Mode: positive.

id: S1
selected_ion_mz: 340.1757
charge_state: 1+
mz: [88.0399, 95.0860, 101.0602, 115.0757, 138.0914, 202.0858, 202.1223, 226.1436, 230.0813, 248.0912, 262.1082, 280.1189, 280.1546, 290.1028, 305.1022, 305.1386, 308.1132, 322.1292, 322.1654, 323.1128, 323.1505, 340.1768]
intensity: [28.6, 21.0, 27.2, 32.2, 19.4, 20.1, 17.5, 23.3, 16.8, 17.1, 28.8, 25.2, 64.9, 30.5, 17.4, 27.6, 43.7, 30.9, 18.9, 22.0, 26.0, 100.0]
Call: Composition C17H26NO6+; not identified further. Estimated probability 0.99. Eluted at 4.6 min.
Fragment ions: 88.0399 = C3H6NO2+; 95.0860 = C7H11+; 101.0602 = C5H9O2+; 115.0757 = C6H11O2+; 138.0914 = C8H12NO+; 226.1436 = C12H20NO3+; 262.1082 = C14H16NO4+ (C3H10O2 lost); 280.1189 = C14H18NO5+ (C3H8O lost); 280.1546 = C15H22NO4+ (C2H4O2 lost); 305.1386 = C17H21O5+ (H2O + NH3 lost); 322.1654 = C17H24NO5+ (H2O lost); 323.1505 = C17H23O6+ (NH3 lost); 340.1768 = C17H26NO6+ precursor

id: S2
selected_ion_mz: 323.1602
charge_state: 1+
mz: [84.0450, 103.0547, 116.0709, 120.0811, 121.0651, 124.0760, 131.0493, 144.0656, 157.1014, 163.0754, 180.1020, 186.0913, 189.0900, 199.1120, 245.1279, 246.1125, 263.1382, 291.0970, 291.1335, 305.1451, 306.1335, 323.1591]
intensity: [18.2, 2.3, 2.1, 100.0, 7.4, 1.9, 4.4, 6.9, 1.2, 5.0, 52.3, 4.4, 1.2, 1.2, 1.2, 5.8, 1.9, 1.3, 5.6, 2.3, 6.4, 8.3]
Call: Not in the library, but it fragments like 3-hydroxypentanoyl phenylalanine (CCC(O)CC(=O)NC(Cc1ccccc1)C(=O)O) offset by +57.0215 = +C2H3NO. Likely C16H22N2O5, observed as [M+H]+. The scaffold is a hypothesis. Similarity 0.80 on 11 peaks. Eluted at 4.6 min.
Fragment ions: 103.0547 = C8H7+; 116.0709 = C5H10NO2+; 120.0811 = C8H10N+; 121.0651 = C8H9O+; 131.0493 = C9H7O+; 144.0656 = C6H10NO3+; 163.0754 = C10H11O2+; 180.1020 = C10H14NO2+; 323.1591 = C16H23N2O5+ precursor

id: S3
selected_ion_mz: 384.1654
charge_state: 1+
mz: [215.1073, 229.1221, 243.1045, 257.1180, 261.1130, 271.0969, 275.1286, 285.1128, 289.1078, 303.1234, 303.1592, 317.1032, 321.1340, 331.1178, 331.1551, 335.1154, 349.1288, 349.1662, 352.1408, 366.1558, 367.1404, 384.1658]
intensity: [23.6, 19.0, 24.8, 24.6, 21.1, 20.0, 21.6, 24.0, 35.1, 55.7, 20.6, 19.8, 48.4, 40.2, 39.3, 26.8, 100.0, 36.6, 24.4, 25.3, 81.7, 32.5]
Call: Composition C18H26NO8+; not identified further. Estimated probability 1.00. Eluted at 4.6 min.
Fragment ions: 215.1073 = C14H15O2+; 229.1221 = C15H17O2+; 257.1180 = C16H17O3+; 261.1130 = C15H17O4+; 271.0969 = C16H15O4+; 275.1286 = C16H19O4+; 285.1128 = C17H17O4+ (CH9NO4 lost); 289.1078 = C16H17O5+ (C2H9NO3 lost); 303.1234 = C17H19O5+ (CH7NO3 lost); 317.1032 = C17H17O6+ (CH9NO2 lost); 321.1340 = C17H21O6+ (CH5NO2 lost); 331.1178 = C18H19O6+ (2 H2O + NH3 lost); 349.1288 = C18H21O7+ (H2O + NH3 lost); 352.1408 = C17H22NO7+ (CH4O lost); 366.1558 = C18H24NO7+ (H2O lost); 367.1404 = C18H23O8+ (NH3 lost); 384.1658 = C18H26NO8+ precursor

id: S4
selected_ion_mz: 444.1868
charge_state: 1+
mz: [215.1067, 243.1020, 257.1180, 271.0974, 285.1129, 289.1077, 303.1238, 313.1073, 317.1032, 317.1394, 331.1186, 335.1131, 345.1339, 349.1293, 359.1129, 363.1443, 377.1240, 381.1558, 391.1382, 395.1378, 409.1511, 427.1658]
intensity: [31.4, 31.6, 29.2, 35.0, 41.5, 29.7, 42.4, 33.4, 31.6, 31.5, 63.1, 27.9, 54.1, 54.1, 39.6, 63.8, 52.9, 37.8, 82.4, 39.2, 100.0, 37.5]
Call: Likely formula C20H26O10 ([M+NH4]+, ion C20H30NO10+). Estimated probability 0.97. Eluted at 4.6 min.
Fragment ions: 215.1067 = C14H15O2+; 243.1020 = C15H15O3+; 285.1129 = C17H17O4+; 303.1238 = C17H19O5+; 313.1073 = C18H17O5+; 317.1032 = C17H17O6+; 317.1394 = C18H21O5+; 331.1186 = C18H19O6+; 335.1131 = C17H19O7+; 345.1339 = C19H21O6+ (CH9NO4 lost); 349.1293 = C18H21O7+ (C2H9NO3 lost); 359.1129 = C19H19O7+ (CH11NO3 lost); 363.1443 = C19H23O7+ (CH7NO3 lost); 377.1240 = C19H21O8+ (CH9NO2 lost); 381.1558 = C19H25O8+ (CH5NO2 lost); 409.1511 = C20H25O9+ (H2O + NH3 lost)

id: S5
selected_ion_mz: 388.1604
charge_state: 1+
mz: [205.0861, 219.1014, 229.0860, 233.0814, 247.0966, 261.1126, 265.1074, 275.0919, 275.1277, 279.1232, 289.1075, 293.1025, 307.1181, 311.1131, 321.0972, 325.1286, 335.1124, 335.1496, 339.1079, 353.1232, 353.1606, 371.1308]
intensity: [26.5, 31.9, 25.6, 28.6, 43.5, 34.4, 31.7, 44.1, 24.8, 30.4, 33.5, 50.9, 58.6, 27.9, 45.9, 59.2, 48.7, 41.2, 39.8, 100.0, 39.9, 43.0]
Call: Likely formula C17H22O9 ([M+NH4]+, ion C17H26NO9+). Class: Prenol lipids. Estimated probability 0.99. Eluted at 4.6 min.
Fragment ions: 205.0861 = C12H13O3+; 219.1014 = C13H15O3+; 229.0860 = C14H13O3+; 247.0966 = C14H15O4+; 261.1126 = C15H17O4+; 265.1074 = C14H17O5+; 275.0919 = C15H15O5+; 275.1277 = C16H19O4+; 279.1232 = C15H19O5+; 289.1075 = C16H17O5+ (CH9NO4 lost); 293.1025 = C15H17O6+ (C2H9NO3 lost); 307.1181 = C16H19O6+ (CH7NO3 lost); 311.1131 = C15H19O7+ (C2H7NO2 lost); 321.0972 = C16H17O7+ (CH9NO2 lost); 325.1286 = C16H21O7+ (CH5NO2 lost); 339.1079 = C16H19O8+ (CH7NO lost); 353.1232 = C17H21O8+ (H2O + NH3 lost)

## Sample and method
Source given for the study: environmental samples
MS platform: Q Exactive
Study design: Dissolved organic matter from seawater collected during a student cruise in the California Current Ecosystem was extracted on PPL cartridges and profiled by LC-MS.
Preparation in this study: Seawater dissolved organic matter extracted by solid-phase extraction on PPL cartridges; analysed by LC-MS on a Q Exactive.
Extract: solid-phase extraction, PPL cartridge
Setting: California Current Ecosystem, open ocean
Material: seawater dissolved organic matter
Title: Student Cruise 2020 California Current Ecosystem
